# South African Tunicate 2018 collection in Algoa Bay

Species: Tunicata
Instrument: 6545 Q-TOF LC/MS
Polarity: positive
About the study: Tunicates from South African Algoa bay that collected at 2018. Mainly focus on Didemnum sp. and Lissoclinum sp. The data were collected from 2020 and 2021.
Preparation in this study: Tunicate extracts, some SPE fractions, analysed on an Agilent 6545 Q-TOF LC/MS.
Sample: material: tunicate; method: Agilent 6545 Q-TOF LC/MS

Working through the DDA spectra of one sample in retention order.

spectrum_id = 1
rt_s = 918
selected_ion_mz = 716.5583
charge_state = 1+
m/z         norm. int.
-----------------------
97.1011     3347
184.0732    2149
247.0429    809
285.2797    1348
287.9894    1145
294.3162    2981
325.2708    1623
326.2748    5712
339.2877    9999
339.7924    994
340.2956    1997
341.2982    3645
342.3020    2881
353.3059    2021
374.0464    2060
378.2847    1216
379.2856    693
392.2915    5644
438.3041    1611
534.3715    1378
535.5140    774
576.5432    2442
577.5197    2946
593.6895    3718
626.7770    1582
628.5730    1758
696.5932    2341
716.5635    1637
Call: The ion is C40H79NO7P+. Estimated probability 0.99.
Assigned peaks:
- 716.5635 = C40H79NO7P+ precursor
- 577.5197 = C37H69O4+ loss of C3H10NO3P
- 392.2915 = C20H43NO4P+
- 379.2856 = C23H39O4+
- 353.3059 = C22H41O3+
- 342.3020 = C20H40NO3+
- 339.2877 = C21H39O3+
- 294.3162 = C20H40N+
- 285.2797 = C18H37O2+
- 184.0732 = C5H15NO4P+
- 97.1011 = C7H13+

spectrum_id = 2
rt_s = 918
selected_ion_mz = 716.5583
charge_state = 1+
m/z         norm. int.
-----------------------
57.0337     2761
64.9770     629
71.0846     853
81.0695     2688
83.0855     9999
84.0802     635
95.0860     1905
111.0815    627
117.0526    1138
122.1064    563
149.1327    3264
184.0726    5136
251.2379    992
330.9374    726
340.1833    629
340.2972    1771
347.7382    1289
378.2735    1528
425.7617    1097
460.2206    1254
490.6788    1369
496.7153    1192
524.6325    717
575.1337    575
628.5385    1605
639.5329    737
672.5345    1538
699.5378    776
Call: Level 3: PC O-32:2 | C40H78NO7P | [M+H]+. Sum composition; the individual chains are not resolved.
Assigned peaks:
- 672.5345 = C38H75NO6P+ loss of C2H4O
- 639.5329 = C35H76O7P+ loss of C5H3N
- 251.2379 = C17H31O+
- 184.0726 = C5H15NO4P+
- 149.1327 = C11H17+
- 95.0860 = C7H11+
- 84.0802 = C5H10N+
- 83.0855 = C6H11+
- 81.0695 = C6H9+
- 71.0846 = C5H11+
- 57.0337 = C3H5O+

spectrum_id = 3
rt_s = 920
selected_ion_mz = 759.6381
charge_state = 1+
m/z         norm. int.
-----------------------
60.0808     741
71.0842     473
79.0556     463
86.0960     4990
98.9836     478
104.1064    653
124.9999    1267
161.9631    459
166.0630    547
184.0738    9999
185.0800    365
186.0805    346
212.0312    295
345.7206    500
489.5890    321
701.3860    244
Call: Fragments are those of a sphingomyelin. Mass fits SM 38:1;O2, C43H87N2O6P, as [M+H]+.
Assigned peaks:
- 184.0738 = C5H15NO4P+
- 166.0630 = C5H13NO3P+
- 124.9999 = C2H6O4P+
- 104.1064 = C5H14NO+
- 98.9836 = H4O4P+
- 86.0960 = C5H12N+
- 60.0808 = C3H10N+

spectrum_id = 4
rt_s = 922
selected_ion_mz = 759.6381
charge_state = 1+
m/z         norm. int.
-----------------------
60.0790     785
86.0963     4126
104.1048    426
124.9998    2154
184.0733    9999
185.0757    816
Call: Level 3: SM 38:1;O2 | C43H87N2O6P | [M+H]+. Only the total of carbons and double bonds is known.
Assigned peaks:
- 184.0733 = C5H15NO4P+
- 124.9998 = C2H6O4P+
- 86.0963 = C5H12N+

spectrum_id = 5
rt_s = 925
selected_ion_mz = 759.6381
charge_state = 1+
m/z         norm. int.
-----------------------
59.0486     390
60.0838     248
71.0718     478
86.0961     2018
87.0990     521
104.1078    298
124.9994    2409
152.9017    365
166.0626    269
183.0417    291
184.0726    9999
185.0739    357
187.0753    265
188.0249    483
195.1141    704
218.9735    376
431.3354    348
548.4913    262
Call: Level 3: SM 38:1;O2 | C43H87N2O6P | [M+H]+.
Assigned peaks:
- 195.1141 = C8H20O3P+
- 184.0726 = C5H15NO4P+
- 124.9994 = C2H6O4P+
- 86.0961 = C5H12N+

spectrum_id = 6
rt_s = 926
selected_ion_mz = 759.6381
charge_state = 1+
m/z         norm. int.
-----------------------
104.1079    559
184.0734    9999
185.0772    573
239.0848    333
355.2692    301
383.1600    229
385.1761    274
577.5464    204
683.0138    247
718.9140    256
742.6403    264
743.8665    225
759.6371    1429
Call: SM 38:1;O2, C43H87N2O6P, [M+H]+; sphingomyelin by its class-specific fragments.
Assigned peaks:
- 759.6371 = C43H88N2O6P+ precursor
- 184.0734 = C5H15NO4P+
- 104.1079 = C5H14NO+

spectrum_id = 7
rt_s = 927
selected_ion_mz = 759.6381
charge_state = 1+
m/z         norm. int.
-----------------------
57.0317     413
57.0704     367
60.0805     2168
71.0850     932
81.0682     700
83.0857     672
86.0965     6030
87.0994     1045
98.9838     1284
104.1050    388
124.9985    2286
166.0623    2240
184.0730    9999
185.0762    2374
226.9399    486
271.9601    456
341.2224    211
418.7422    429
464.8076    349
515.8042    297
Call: [M+H]+ of SM 38:1;O2, C43H87N2O6P (rule-based lipid annotation).
Assigned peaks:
- 184.0730 = C5H15NO4P+
- 166.0623 = C5H13NO3P+
- 124.9985 = C4HN2O3+
- 98.9838 = H4O4P+
- 86.0965 = C5H12N+
- 83.0857 = C6H11+
- 71.0850 = C5H11+
- 60.0805 = C3H10N+

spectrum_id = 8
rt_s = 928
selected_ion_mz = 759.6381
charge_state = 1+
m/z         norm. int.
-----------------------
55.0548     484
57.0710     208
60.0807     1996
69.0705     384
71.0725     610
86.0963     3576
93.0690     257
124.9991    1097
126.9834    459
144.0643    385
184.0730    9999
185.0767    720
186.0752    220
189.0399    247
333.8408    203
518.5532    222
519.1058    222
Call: Fragments are those of a sphingomyelin. Mass fits SM 38:1;O2, C43H87N2O6P, as [M+H]+.
Assigned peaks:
- 184.0730 = C5H15NO4P+
- 124.9991 = C2H6O4P+
- 86.0963 = C5H12N+
- 60.0807 = C3H10N+
- 55.0548 = C4H7+

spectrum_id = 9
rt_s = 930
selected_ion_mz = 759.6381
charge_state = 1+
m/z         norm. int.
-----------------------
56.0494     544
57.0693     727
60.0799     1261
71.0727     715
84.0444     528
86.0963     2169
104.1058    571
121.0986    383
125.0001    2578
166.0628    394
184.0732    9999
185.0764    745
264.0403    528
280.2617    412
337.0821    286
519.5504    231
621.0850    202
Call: Fragments are those of a sphingomyelin. Mass fits SM 38:1;O2, C43H87N2O6P, as [M+H]+.
Assigned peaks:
- 184.0732 = C5H15NO4P+
- 125.0001 = C2H6O4P+
- 86.0963 = C5H12N+
- 84.0444 = C4H6NO+
- 60.0799 = C3H10N+
- 57.0693 = C4H9+
- 56.0494 = C3H6N+
